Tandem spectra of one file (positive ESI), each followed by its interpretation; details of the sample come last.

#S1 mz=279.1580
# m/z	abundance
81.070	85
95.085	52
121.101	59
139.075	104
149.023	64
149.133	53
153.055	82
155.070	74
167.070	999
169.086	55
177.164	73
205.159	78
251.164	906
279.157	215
The ion is C16H23O4+. RT = 5.0 min.
Peak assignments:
- 81.070 = C6H9+
- 95.085 = C7H11+
- 121.101 = C9H13+
- 139.075 = C8H11O2+
- 149.023 = C8H5O3+
- 149.133 = C11H17+
- 153.055 = C8H9O3+
- 155.070 = C8H11O3+
- 167.070 = C9H11O3+
- 169.086 = C9H13O3+
- 177.164 = C13H21+
- 205.159 = C14H21O+ (C2H2O3 lost)
- 251.164 = C15H23O3+ (CO lost)
- 279.157 = C16H23O4+ (precursor)

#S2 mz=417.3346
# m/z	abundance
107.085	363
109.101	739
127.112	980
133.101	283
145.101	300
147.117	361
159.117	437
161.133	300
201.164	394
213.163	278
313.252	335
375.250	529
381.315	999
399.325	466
The ion is C27H45O3+. Likely class: Steroids and steroid derivatives. RT = 5.1 min.
Peak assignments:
- 107.085 = C8H11+
- 109.101 = C8H13+
- 127.112 = C8H15O+
- 133.101 = C10H13+
- 145.101 = C11H13+
- 147.117 = C11H15+
- 159.117 = C12H15+
- 161.133 = C12H17+
- 201.164 = C15H21+
- 213.163 = C16H21+
- 313.252 = C22H33O+
- 381.315 = C27H41O+ (2 H2O lost)
- 399.325 = C27H43O2+ (H2O lost)

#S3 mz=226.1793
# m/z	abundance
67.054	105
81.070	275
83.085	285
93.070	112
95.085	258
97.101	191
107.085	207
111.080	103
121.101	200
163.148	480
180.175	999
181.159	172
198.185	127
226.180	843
The ion is C13H24NO2+. RT = 4.8 min.
Peak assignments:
- 67.054 = C5H7+
- 81.070 = C6H9+
- 83.085 = C6H11+
- 93.070 = C7H9+
- 95.085 = C7H11+
- 97.101 = C7H13+
- 107.085 = C8H11+
- 111.080 = C7H11O+
- 121.101 = C9H13+
- 163.148 = C12H19+ (CH5NO2 lost)
- 180.175 = C12H22N+ (CH2O2 lost)
- 181.159 = C12H21O+ (CH3NO lost)
- 198.185 = C12H24NO+ (CO lost)
- 226.180 = C13H24NO2+ (precursor)

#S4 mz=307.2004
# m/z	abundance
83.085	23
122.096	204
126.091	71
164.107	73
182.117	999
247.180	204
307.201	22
Ion formula probably C17H27N2O3+. RT = 4.7 min.
Peak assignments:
- 122.096 = C8H12N+
- 126.091 = C7H12NO+
- 164.107 = C10H14NO+
- 182.117 = C10H16NO2+
- 247.180 = C15H23N2O+ (C2H4O2 lost)
- 307.201 = C17H27N2O3+ (precursor)

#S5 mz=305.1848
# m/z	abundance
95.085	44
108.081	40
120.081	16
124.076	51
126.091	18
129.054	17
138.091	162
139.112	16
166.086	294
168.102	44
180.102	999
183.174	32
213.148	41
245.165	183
The ion is C17H25N2O3+. RT = 4.7 min.
Peak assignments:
- 95.085 = C7H11+
- 124.076 = C7H10NO+
- 138.091 = C8H12NO+
- 166.086 = C9H12NO2+
- 168.102 = C9H14NO2+
- 180.102 = C10H14NO2+
- 213.148 = C12H21O3+ (C5H4N2 lost)
- 245.165 = C15H21N2O+ (C2H4O2 lost)

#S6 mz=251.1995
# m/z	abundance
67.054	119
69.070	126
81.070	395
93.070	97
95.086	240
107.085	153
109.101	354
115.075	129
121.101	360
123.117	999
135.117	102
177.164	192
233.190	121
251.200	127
The ion is C16H27O2+. Likely class: Fatty Acyls. RT = 4.8 min.
Peak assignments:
- 67.054 = C5H7+
- 69.070 = C5H9+
- 81.070 = C6H9+
- 93.070 = C7H9+
- 95.086 = C7H11+
- 107.085 = C8H11+
- 109.101 = C8H13+
- 115.075 = C6H11O2+
- 121.101 = C9H13+
- 123.117 = C9H15+
- 135.117 = C10H15+
- 177.164 = C13H21+ (C3H6O2 lost)
- 233.190 = C16H25O+ (H2O lost)
- 251.200 = C16H27O2+ (precursor)

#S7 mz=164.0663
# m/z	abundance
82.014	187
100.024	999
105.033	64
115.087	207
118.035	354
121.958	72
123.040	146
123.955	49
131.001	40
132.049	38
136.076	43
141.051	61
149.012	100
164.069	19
No confident match or formula. RT = 4.7 min

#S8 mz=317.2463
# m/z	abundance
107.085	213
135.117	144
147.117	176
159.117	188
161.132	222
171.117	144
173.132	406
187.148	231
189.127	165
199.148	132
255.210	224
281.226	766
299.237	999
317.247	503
C21H33O2+; most likely C21H32O2 as [M+H]+. No structure assigned. Likely class: Steroids and steroid derivatives. RT = 4.5 min.
Possible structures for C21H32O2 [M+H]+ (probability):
- 0.21 5beta-pregnan-3,20-dione, CC(=O)C1CCC2C3CCC4CC(=O)CCC4(C)C3CCC12C
- 0.04 CC1OCC23CCC4C(CC=C5CC(O)CCC54C)C2CCC13
- 0.03 CC(=O)C1CCC2C3CC=C4CC(O)CC(C)C4C3CCC12C
- 0.03 CC(=O)C1CCC2(C)C(CCC3C4CCC(=O)C4(C)CCC32)C1
- 0.69 not listed
Peak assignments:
- 107.085 = C8H11+
- 135.117 = C10H15+
- 147.117 = C11H15+
- 159.117 = C12H15+
- 161.132 = C12H17+
- 171.117 = C13H15+
- 173.132 = C13H17+
- 187.148 = C14H19+
- 189.127 = C13H17O+
- 199.148 = C15H19+
- 255.210 = C19H27+ (C2H6O2 lost)
- 281.226 = C21H29+ (2 H2O lost)
- 299.237 = C21H31O+ (H2O lost)
- 317.247 = C21H33O2+ (precursor)

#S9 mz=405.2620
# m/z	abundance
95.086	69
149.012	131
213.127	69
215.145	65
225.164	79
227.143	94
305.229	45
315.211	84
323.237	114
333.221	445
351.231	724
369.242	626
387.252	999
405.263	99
C24H37O5+; most likely C24H36O5 as [M+H]+. No structure assigned. Likely class: Steroids and steroid derivatives. RT = 4.9 min.
Possible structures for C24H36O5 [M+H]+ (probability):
- 0.15 12alpha-hydroxy-3,7-diketocholanic acid, CC(CCC(=O)O)C1CCC2C3C(=O)CC4CC(=O)CCC4(C)C3CC(O)C12C
- 0.09 3alpha,12alpha-Dihydroxy-6-oxo-5beta-chol-7-en-24-oic Acid, CC(CCC(=O)O)C1CCC2C3=CC(=O)C4CC(O)CCC4(C)C3CC(O)C21C
- 0.04 6,7-diketolithocholic acid, CC(CCC(=O)O)C1CCC2C3C(=O)C(=O)C4CC(O)CCC4(C)C3CCC12C
- 0.04 3alpha-Hydroxy-1,7-dioxo-5beta-cholan-24-oic Acid, CC(CCC(=O)O)C1CCC2C3C(=O)CC4CC(O)CC(=O)C4(C)C3CCC12C
- 0.03 2beta,3beta-Dihydroxy-6-oxo-5alpha-chol-7-en-24-oic acid, CC(CCC(=O)O)C1CCC2C3=CC(=O)C4CC(O)C(O)CC4(C)C3CCC21C
- 0.65 not listed
Peak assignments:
- 95.086 = C7H11+
- 213.127 = C15H17O+
- 225.164 = C17H21+
- 227.143 = C16H19O+
- 315.211 = C24H27+ (H10O5 lost)
- 323.237 = C23H31O+ (CH6O4 lost)
- 333.221 = C24H29O+ (H8O4 lost)
- 351.231 = C24H31O2+ (3 H2O lost)
- 369.242 = C24H33O3+ (2 H2O lost)
- 387.252 = C24H35O4+ (H2O lost)
- 405.263 = C24H37O5+ (precursor)

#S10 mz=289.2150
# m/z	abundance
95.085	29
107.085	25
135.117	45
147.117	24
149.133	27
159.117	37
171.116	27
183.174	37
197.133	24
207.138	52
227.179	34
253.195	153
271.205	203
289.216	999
C19H29O2+; most likely C19H28O2 as [M+H]+. No structure assigned. Likely class: Steroids and steroid derivatives. RT = 4.6 min.
Peak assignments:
- 95.085 = C7H11+
- 107.085 = C8H11+
- 135.117 = C10H15+
- 147.117 = C11H15+
- 149.133 = C11H17+
- 159.117 = C12H15+
- 171.116 = C13H15+
- 183.174 = C12H23O+
- 207.138 = C13H19O2+ (C6H10 lost)
- 227.179 = C17H23+ (C2H6O2 lost)
- 253.195 = C19H25+ (2 H2O lost)
- 271.205 = C19H27O+ (H2O lost)
- 289.216 = C19H29O2+ (precursor)

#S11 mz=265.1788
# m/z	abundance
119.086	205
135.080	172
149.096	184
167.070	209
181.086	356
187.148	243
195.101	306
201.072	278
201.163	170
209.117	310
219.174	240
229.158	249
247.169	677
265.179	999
The ion is C16H25O3+. RT = 4.9 min.
Peak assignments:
- 119.086 = C9H11+
- 135.080 = C9H11O+
- 149.096 = C10H13O+
- 167.070 = C9H11O3+ (C7H14 lost)
- 181.086 = C10H13O3+ (C6H12 lost)
- 187.148 = C14H19+ (C2H6O3 lost)
- 195.101 = C11H15O3+ (C5H10 lost)
- 201.163 = C15H21+ (CH2O2 + H2O lost)
- 209.117 = C12H17O3+ (C4H8 lost)
- 219.174 = C15H23O+ (CH2O2 lost)
- 229.158 = C16H21O+ (2 H2O lost)
- 247.169 = C16H23O2+ (H2O lost)
- 265.179 = C16H25O3+ (precursor)

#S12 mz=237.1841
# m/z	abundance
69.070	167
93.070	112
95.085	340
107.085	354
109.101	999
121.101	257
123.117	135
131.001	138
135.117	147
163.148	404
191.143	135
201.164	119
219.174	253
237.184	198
The ion is C15H25O2+. RT = 4.6 min.
Peak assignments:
- 69.070 = C5H9+
- 93.070 = C7H9+
- 95.085 = C7H11+
- 107.085 = C8H11+
- 109.101 = C8H13+
- 121.101 = C9H13+
- 123.117 = C9H15+
- 135.117 = C10H15+
- 163.148 = C12H19+ (C3H6O2 lost)
- 191.143 = C13H19O+ (C2H6O lost)
- 201.164 = C15H21+ (2 H2O lost)
- 219.174 = C15H23O+ (H2O lost)
- 237.184 = C15H25O2+ (precursor)

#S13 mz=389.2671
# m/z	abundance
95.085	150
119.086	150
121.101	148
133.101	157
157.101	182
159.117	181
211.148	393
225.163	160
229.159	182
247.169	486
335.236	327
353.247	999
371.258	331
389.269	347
The ion is C24H37O4+. Likely class: Steroids and steroid derivatives. RT = 4.6 min.
Peak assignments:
- 95.085 = C7H11+
- 119.086 = C9H11+
- 121.101 = C9H13+
- 133.101 = C10H13+
- 157.101 = C12H13+
- 159.117 = C12H15+
- 211.148 = C16H19+
- 225.163 = C17H21+
- 229.159 = C16H21O+
- 247.169 = C16H23O2+
- 335.236 = C24H31O+ (3 H2O lost)
- 353.247 = C24H33O2+ (2 H2O lost)
- 371.258 = C24H35O3+ (H2O lost)
- 389.269 = C24H37O4+ (precursor)

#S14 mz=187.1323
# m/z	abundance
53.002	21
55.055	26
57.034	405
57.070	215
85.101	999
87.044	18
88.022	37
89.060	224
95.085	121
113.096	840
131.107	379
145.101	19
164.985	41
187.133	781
The ion is C10H19O3+. RT = 4.9 min.
Peak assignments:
- 57.034 = C3H5O+
- 57.070 = C4H9+
- 85.101 = C6H13+
- 89.060 = C4H9O2+ (C6H10O lost)
- 95.085 = C7H11+ (C3H8O3 lost)
- 113.096 = C7H13O+ (C3H6O2 lost)
- 131.107 = C7H15O2+ (C3H4O lost)
- 187.133 = C10H19O3+ (precursor)

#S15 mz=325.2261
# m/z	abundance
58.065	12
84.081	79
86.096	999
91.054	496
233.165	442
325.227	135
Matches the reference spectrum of Denatonium. Formula C21H29N2O, ion [M]+, structure CC[N+](CC)(CC(=O)Nc1c(C)cccc1C)Cc1ccccc1. (Organic acids and derivatives / Carboxylic acids and derivatives). RT = 4.5 min.
Peak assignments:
- 58.065 = C3H8N+
- 84.081 = C5H10N+
- 86.096 = C5H12N+
- 91.054 = C7H7+ benzyl/tropylium
- 233.165 = C14H21N2O+ (C7H8 lost)
- 325.227 = C21H29N2O+ (precursor)

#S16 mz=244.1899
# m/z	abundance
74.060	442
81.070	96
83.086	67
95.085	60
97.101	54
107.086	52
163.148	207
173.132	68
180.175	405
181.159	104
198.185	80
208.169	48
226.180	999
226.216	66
C13H26NO3+; most likely C13H25NO3 as [M+H]+. No structure assigned. Likely class: Fatty Acyls. RT = 4.8 min.
Possible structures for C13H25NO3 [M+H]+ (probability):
- 0.21 13-amino-13-oxotridecanoic acid, NC(=O)CCCCCCCCCCCC(=O)O (in silico)
- 0.79 not listed
Peak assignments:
- 74.060 = C3H8NO+
- 81.070 = C6H9+
- 83.086 = C6H11+
- 95.085 = C7H11+
- 97.101 = C7H13+
- 107.086 = C8H11+
- 163.148 = C12H19+ (CH7NO3 lost)
- 173.132 = C13H17+ (H9NO3 lost)
- 180.175 = C12H22N+ (CH2O2 + H2O lost)
- 181.159 = C12H21O+ (CH5NO2 lost)
- 198.185 = C12H24NO+ (CH2O2 lost)
- 208.169 = C13H22NO+ (2 H2O lost)
- 226.180 = C13H24NO2+ (H2O lost)

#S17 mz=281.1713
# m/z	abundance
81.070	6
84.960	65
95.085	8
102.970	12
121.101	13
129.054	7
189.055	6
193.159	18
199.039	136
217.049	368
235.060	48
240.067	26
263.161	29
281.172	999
Not annotated. RT = 4.7 min

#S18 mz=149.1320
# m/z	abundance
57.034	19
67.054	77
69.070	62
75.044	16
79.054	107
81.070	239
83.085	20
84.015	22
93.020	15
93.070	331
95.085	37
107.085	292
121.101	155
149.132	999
The ion is C11H17+. RT = 5.0 min.
Peak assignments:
- 67.054 = C5H7+ (C6H10 lost)
- 69.070 = C5H9+ (C6H8 lost)
- 79.054 = C6H7+ (C5H10 lost)
- 81.070 = C6H9+ (C5H8 lost)
- 83.085 = C6H11+ (C5H6 lost)
- 93.070 = C7H9+ (C4H8 lost)
- 95.085 = C7H11+ (C4H6 lost)
- 107.085 = C8H11+ (C3H6 lost)
- 121.101 = C9H13+ (C2H4 lost)
- 149.132 = C11H17+ (precursor)

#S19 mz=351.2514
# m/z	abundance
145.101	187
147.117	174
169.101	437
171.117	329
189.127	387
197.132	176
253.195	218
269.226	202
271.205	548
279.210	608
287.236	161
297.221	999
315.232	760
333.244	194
C21H35O4+; most likely C21H34O4 as [M+H]+. No structure assigned. Likely class: Steroids and steroid derivatives. RT = 4.9 min.
Peak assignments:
- 145.101 = C11H13+
- 147.117 = C11H15+
- 169.101 = C13H13+
- 171.117 = C13H15+
- 189.127 = C13H17O+
- 253.195 = C19H25+ (C2H10O4 lost)
- 269.226 = C20H29+ (CH6O4 lost)
- 271.205 = C19H27O+ (C2H8O3 lost)
- 279.210 = C21H27+ (H8O4 lost)
- 287.236 = C20H31O+ (CH2O2 + H2O lost)
- 297.221 = C21H29O+ (3 H2O lost)
- 315.232 = C21H31O2+ (2 H2O lost)

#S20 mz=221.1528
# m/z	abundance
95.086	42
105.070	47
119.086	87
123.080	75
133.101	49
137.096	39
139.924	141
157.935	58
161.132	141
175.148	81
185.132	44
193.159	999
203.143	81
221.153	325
The ion is C14H21O2+. RT = 4.4 min.
Peak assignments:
- 95.086 = C7H11+
- 105.070 = C8H9+
- 119.086 = C9H11+
- 123.080 = C8H11O+ (C6H10O lost)
- 133.101 = C10H13+ (C4H8O2 lost)
- 161.132 = C12H17+ (C2H4O2 lost)
- 175.148 = C13H19+ (CH2O2 lost)
- 185.132 = C14H17+ (2 H2O lost)
- 193.159 = C13H21O+ (CO lost)
- 203.143 = C14H19O+ (H2O lost)
- 221.153 = C14H21O2+ (precursor)

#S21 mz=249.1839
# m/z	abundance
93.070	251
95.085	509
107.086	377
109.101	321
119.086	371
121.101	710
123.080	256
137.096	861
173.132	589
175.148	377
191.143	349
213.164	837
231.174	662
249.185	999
The ion is C16H25O2+. RT = 5.0 min.
Peak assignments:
- 93.070 = C7H9+
- 95.085 = C7H11+
- 107.086 = C8H11+
- 109.101 = C8H13+
- 119.086 = C9H11+
- 121.101 = C9H13+
- 123.080 = C8H11O+
- 137.096 = C9H13O+
- 173.132 = C13H17+ (C3H8O2 lost)
- 175.148 = C13H19+ (C3H6O2 lost)
- 191.143 = C13H19O+ (C3H6O lost)
- 213.164 = C16H21+ (2 H2O lost)
- 231.174 = C16H23O+ (H2O lost)
- 249.185 = C16H25O2+ (precursor)

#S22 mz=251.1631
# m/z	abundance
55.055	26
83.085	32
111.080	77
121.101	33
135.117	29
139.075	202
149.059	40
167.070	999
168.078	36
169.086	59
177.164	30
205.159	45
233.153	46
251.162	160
The ion is C15H23O3+. RT = 4.7 min.
Peak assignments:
- 111.080 = C7H11O+
- 139.075 = C8H11O2+
- 167.070 = C9H11O3+ (C6H12 lost)
- 169.086 = C9H13O3+ (C6H10 lost)
- 205.159 = C14H21O+ (CH2O2 lost)
- 233.153 = C15H21O2+ (H2O lost)
- 251.162 = C15H23O3+ (precursor)

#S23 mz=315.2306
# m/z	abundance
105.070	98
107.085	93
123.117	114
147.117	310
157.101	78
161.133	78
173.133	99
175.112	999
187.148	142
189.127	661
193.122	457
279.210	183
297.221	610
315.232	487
The ion is C21H31O2+. RT = 4.8 min.
Peak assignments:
- 105.070 = C8H9+
- 107.085 = C8H11+
- 123.117 = C9H15+
- 147.117 = C11H15+
- 157.101 = C12H13+
- 161.133 = C12H17+
- 173.133 = C13H17+
- 175.112 = C12H15O+
- 187.148 = C14H19+
- 189.127 = C13H17O+
- 193.122 = C12H17O2+
- 279.210 = C21H27+ (2 H2O lost)
- 297.221 = C21H29O+ (H2O lost)
- 315.232 = C21H31O2+ (precursor)

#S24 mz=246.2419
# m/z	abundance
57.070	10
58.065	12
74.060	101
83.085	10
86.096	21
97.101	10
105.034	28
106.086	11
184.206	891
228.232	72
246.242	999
C14H32NO2+; most likely C14H31NO2 as [M+H]+. No structure assigned. RT = 4.8 min.
Peak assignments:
- 74.060 = C3H8NO+
- 184.206 = C12H26N+ (C2H6O2 lost)
- 228.232 = C14H30NO+ (H2O lost)
- 246.242 = C14H32NO2+ (precursor)

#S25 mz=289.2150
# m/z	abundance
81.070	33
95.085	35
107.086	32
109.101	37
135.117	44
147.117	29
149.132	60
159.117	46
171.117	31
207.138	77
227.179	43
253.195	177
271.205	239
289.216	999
The ion is C19H29O2+. Likely class: Steroids and steroid derivatives. RT = 5.1 min.
Peak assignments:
- 81.070 = C6H9+
- 95.085 = C7H11+
- 107.086 = C8H11+
- 109.101 = C8H13+
- 135.117 = C10H15+
- 147.117 = C11H15+
- 149.132 = C11H17+
- 159.117 = C12H15+
- 171.117 = C13H15+
- 207.138 = C13H19O2+ (C6H10 lost)
- 227.179 = C17H23+ (C2H6O2 lost)
- 253.195 = C19H25+ (2 H2O lost)
- 271.205 = C19H27O+ (H2O lost)
- 289.216 = C19H29O2+ (precursor)

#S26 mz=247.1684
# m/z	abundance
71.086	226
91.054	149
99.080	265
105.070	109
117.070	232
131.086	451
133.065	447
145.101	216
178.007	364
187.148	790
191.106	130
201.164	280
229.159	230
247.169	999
The ion is C16H23O2+. RT = 4.6 min.
Peak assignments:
- 71.086 = C5H11+
- 91.054 = C7H7+
- 99.080 = C6H11O+
- 105.070 = C8H9+
- 117.070 = C9H9+
- 131.086 = C10H11+
- 133.065 = C9H9O+
- 145.101 = C11H13+
- 187.148 = C14H19+ (C2H4O2 lost)
- 191.106 = C12H15O2+ (C4H8 lost)
- 201.164 = C15H21+ (CH2O2 lost)
- 229.159 = C16H21O+ (H2O lost)
- 247.169 = C16H23O2+ (precursor)

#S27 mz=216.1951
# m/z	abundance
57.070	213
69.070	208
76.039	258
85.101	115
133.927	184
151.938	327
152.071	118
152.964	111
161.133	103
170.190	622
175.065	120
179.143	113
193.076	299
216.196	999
C12H26NO2+; most likely C12H25NO2 as [M+H]+. No structure assigned. Likely class: Carboxylic acids and derivatives. RT = 4.8 min.
Possible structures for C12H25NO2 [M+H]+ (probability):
- 0.30 2-(decylamino)acetic acid, CCCCCCCCCCNCC(=O)O
- 0.70 not listed
Peak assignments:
- 57.070 = C4H9+
- 69.070 = C5H9+
- 76.039 = C2H6NO2+
- 85.101 = C6H13+
- 170.190 = C11H24N+ (CH2O2 lost)
- 216.196 = C12H26NO2+ (precursor)

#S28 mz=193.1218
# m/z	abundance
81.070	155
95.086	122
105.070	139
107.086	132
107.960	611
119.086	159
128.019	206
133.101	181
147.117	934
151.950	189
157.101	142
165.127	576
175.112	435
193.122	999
The ion is C12H17O2+. May be an in-source fragment. May be an in-source fragment of S23. RT = 4.9 min.
Peak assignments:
- 81.070 = C6H9+
- 95.086 = C7H11+ (C5H6O2 lost)
- 105.070 = C8H9+ (C4H8O2 lost)
- 107.086 = C8H11+ (C4H6O2 lost)
- 119.086 = C9H11+ (C3H6O2 lost)
- 133.101 = C10H13+ (C2H4O2 lost)
- 147.117 = C11H15+ (CH2O2 lost)
- 157.101 = C12H13+ (2 H2O lost)
- 165.127 = C11H17O+ (CO lost)
- 175.112 = C12H15O+ (H2O lost)
- 193.122 = C12H17O2+ (precursor)

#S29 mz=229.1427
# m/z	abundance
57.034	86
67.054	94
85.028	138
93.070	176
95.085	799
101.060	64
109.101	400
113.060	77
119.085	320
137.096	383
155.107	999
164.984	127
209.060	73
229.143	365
C12H21O4+; most likely C12H20O4 as [M+H]+. No structure assigned. RT = 4.6 min.
Peak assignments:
- 57.034 = C3H5O+
- 67.054 = C5H7+
- 85.028 = C4H5O2+
- 93.070 = C7H9+
- 95.085 = C7H11+
- 101.060 = C5H9O2+
- 109.101 = C8H13+
- 113.060 = C6H9O2+
- 119.085 = C9H11+
- 137.096 = C9H13O+ (C3H8O3 lost)
- 155.107 = C9H15O2+ (C3H6O2 lost)
- 229.143 = C12H21O4+ (precursor)

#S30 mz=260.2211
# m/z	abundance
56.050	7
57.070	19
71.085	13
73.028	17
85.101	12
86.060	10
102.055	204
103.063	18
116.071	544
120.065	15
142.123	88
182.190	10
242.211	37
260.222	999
C14H30NO3+; most likely C14H29NO3 as [M+H]+. No structure assigned. RT = 4.8 min.
Peak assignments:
- 102.055 = C4H8NO2+
- 116.071 = C5H10NO2+
- 142.123 = C8H16NO+
- 242.211 = C14H28NO2+ (H2O lost)
- 260.222 = C14H30NO3+ (precursor)

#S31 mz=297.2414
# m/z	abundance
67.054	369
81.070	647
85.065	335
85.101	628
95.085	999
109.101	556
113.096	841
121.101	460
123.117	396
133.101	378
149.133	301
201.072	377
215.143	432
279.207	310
The ion is C18H33O3+. RT = 5.0 min.
Peak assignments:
- 67.054 = C5H7+
- 81.070 = C6H9+
- 85.065 = C5H9O+
- 85.101 = C6H13+
- 95.085 = C7H11+
- 109.101 = C8H13+
- 113.096 = C7H13O+
- 121.101 = C9H13+
- 123.117 = C9H15+
- 133.101 = C10H13+
- 149.133 = C11H17+

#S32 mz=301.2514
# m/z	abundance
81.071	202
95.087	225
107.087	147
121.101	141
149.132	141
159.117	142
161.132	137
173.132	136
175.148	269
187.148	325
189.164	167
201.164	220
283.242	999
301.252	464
The ion is C21H33O+. Likely class: Steroids and steroid derivatives. RT = 5.0 min.
Peak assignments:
- 121.101 = C9H13+
- 149.132 = C11H17+
- 159.117 = C12H15+
- 161.132 = C12H17+
- 173.132 = C13H17+
- 175.148 = C13H19+
- 187.148 = C14H19+
- 189.164 = C14H21+
- 201.164 = C15H21+
- 283.242 = C21H31+ (H2O lost)
- 301.252 = C21H33O+ (precursor)

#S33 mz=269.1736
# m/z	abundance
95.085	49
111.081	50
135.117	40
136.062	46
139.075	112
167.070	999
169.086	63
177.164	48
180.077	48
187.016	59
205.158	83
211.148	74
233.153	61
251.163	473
C15H25O4+; most likely C15H24O4 as [M+H]+. No structure assigned. RT = 4.7 min.
Peak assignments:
- 95.085 = C7H11+
- 111.081 = C7H11O+
- 139.075 = C8H11O2+
- 167.070 = C9H11O3+
- 169.086 = C9H13O3+
- 177.164 = C13H21+ (C2H4O4 lost)
- 205.158 = C14H21O+ (CH2O2 + H2O lost)
- 233.153 = C15H21O2+ (2 H2O lost)

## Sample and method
Sample origin: Felis chaus
Instrument: Q Exactive
Material: feces
Method: LC-MS/MS, Q Exactive, DDA
Extract: 50% methanol
Data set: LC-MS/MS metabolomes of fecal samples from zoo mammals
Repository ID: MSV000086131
